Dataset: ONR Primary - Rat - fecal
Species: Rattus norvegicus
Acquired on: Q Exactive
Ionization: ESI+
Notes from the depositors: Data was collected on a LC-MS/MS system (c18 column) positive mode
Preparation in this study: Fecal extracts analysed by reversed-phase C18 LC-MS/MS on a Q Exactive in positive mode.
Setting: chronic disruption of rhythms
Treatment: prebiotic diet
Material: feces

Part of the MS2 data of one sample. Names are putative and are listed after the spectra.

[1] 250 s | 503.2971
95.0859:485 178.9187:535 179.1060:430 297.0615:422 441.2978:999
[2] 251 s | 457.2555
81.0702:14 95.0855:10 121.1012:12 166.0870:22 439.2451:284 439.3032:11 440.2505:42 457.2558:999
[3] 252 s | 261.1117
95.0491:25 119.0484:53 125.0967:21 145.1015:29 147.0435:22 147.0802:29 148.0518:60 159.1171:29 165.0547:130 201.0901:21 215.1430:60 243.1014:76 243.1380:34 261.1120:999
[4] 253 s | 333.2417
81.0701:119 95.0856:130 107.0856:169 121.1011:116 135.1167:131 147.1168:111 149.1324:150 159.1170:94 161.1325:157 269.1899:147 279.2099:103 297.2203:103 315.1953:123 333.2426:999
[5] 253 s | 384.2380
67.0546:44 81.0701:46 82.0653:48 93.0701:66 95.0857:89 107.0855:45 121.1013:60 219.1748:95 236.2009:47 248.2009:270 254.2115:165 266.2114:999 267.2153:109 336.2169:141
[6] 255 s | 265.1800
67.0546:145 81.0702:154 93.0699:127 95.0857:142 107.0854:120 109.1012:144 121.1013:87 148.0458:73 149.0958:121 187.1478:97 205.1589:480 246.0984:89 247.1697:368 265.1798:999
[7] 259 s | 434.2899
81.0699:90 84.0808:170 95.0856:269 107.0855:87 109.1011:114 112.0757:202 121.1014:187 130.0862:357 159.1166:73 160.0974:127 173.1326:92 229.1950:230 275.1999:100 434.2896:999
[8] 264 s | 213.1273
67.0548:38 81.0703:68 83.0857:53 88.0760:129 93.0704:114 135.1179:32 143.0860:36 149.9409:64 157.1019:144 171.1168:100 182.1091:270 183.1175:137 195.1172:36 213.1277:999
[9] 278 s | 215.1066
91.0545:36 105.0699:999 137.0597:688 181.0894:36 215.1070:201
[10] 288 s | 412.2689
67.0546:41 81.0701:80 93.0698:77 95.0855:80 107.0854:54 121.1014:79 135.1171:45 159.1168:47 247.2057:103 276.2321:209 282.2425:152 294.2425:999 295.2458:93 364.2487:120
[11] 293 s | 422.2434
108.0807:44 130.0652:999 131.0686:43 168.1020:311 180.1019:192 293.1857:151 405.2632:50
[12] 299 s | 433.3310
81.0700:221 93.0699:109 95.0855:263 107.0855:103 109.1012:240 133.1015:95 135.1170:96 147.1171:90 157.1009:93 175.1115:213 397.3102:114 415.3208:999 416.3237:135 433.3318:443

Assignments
1 (503.2971): Composition C27H44NaO7+; not identified further.
Annotated peaks: 95.0859 C7H11+; 179.1060 C11H15O2+; 441.2978 C26H42NaO4+
2 (457.2555): Ion C25H38NaO6+, likely [M+Na]+ of C25H38O6; structure open. Likely class: Prenol lipids.
Annotated peaks: 81.0702 C6H9+; 121.1012 C9H13+; 439.2451 C25H36NaO5+; 457.2558 precursor
3 (261.1117): Composition C15H17O4+; not identified further.
Annotated peaks: 95.0491 C6H7O+; 119.0484 C8H7O+; 125.0967 C8H13O+; 145.1015 C11H13+; 147.0435 C9H7O2+; 147.0802 C10H11O+; 148.0518 C9H8O2+•; 159.1171 C12H15+; 165.0547 C9H9O3+; 243.1014 C15H15O3+; 261.1120 precursor
4 (333.2417): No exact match. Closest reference: FA 20:5 ethyl ester ([M+H]+ 331.2632), shifted by +1.9793 (+O -CH2). Likely C21H32O3, observed as [M+H]+. Treat the relationship as a lead only.
Annotated peaks: 81.0701 C6H9+; 95.0856 C7H11+; 107.0856 C8H11+; 121.1011 C9H13+; 135.1167 C10H15+; 147.1168 C11H15+; 149.1324 C11H17+; 159.1170 C12H15+; 161.1325 C12H17+; 269.1899 C19H25O+; 333.2426 precursor
5 (384.2380): Ion formula probably C20H34NO6+.
Annotated peaks: 67.0546 C5H7+; 81.0701 C6H9+; 82.0653 C5H8N+; 93.0701 C7H9+; 95.0857 C7H11+; 107.0855 C8H11+; 121.1013 C9H13+; 219.1748 C15H23O+; 236.2009 C15H26NO+; 248.2009 C16H26NO+; 254.2115 C15H28NO2+; 266.2114 C16H28NO2+; 336.2169 C19H30NO4+
6 (265.1800): Composition C16H25O3+; not identified further.
Annotated peaks: 67.0546 C5H7+; 81.0702 C6H9+; 93.0699 C7H9+; 95.0857 C7H11+; 107.0854 C8H11+; 109.1012 C8H13+; 121.1013 C9H13+; 149.0958 C10H13O+; 187.1478 C14H19+; 205.1589 C14H21O+; 247.1697 C16H23O2+; 265.1798 precursor
7 (434.2899): Composition C25H40NO5+; not identified further.
Annotated peaks: 81.0699 C6H9+; 84.0808 C5H10N+; 95.0856 C7H11+; 107.0855 C8H11+; 109.1011 C8H13+; 112.0757 C6H10NO+; 121.1014 C9H13+; 130.0862 C6H12NO2+; 159.1166 C12H15+; 160.0974 C7H14NO3+; 173.1326 C13H17+; 229.1950 C17H25+; 275.1999 C18H27O2+; 434.2896 precursor
8 (213.1273): Composition C15H17O+; not identified further.
Annotated peaks: 67.0548 C5H7+; 81.0703 C6H9+; 83.0857 C6H11+; 93.0704 C7H9+; 143.0860 C11H11+; 157.1019 C12H13+; 171.1168 C13H15+; 182.1091 C14H14+•; 183.1175 C14H15+; 195.1172 C15H15+; 213.1277 precursor
9 (215.1066): Composition C14H15O2+; not identified further. Likely class: Stilbenes.
Annotated peaks: 105.0699 C8H9+; 137.0597 C8H9O2+; 215.1070 precursor
10 (412.2689): Composition C22H38NO6+; not identified further.
Annotated peaks: 67.0546 C5H7+; 81.0701 C6H9+; 93.0698 C7H9+; 95.0855 C7H11+; 107.0854 C8H11+; 121.1014 C9H13+; 135.1171 C10H15+; 159.1168 C12H15+; 247.2057 C17H27O+; 276.2321 C18H30NO+; 282.2425 C17H32NO2+; 294.2425 C18H32NO2+; 364.2487 C21H34NO4+
11 (422.2434): Ion C25H32N3O3+, likely [M+H]+ of C25H31N3O3; structure open.
Annotated peaks: 108.0807 C7H10N+; 130.0652 C9H8N+; 168.1020 C9H14NO2+; 180.1019 C10H14NO2+; 293.1857 C16H25N2O3+
12 (433.3310): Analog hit: ChenoDeoxyCholic acid | CC(CCC(=O)O)C1CCC2C3C(O)CC4CC(O)CCC4(C)C3CCC12C | [M+H-H2O]+ | delta +58.0419 | +C3H6O. That gives C27H45O4+. The link is tentative.
Annotated peaks: 81.0700 C6H9+; 93.0699 C7H9+; 95.0855 C7H11+; 107.0855 C8H11+; 109.1012 C8H13+; 133.1015 C10H13+; 135.1170 C10H15+; 147.1171 C11H15+; 157.1009 C12H13+; 175.1115 C12H15O+; 397.3102 C27H41O2+; 415.3208 C27H43O3+; 433.3318 precursor
